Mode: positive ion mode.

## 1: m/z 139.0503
mz 97.9572 intens 507;
mz 100.9847 intens 737;
mz 104.0299 intens 968;
mz 120.9764 intens 622;
mz 125.0010 intens 898;
mz 126.0412 intens 4170 C5H6N2O2+•;
mz 139.0508 intens 9999 C6H7N2O2+ precursor
Assignment: C6H7N2O2+; most likely C6H6N2O2 as [M+H]+. No structure assigned. Eluted at 106 s.
Candidates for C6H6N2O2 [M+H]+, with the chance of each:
  3-Nitroaniline, Nc1cccc([N+](=O)[O-])c1: 13%
  6-diazo-5-hydroxycyclohex-2-en-1-one, [N-]=[N+]=C1C(=O)C=CCC1O: 4%
  not listed: 83%

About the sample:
Instrument: maXis
Study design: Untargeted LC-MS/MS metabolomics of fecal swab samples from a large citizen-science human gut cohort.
Run details: run type: blank
Project: AmericanGut3K dataset
Repository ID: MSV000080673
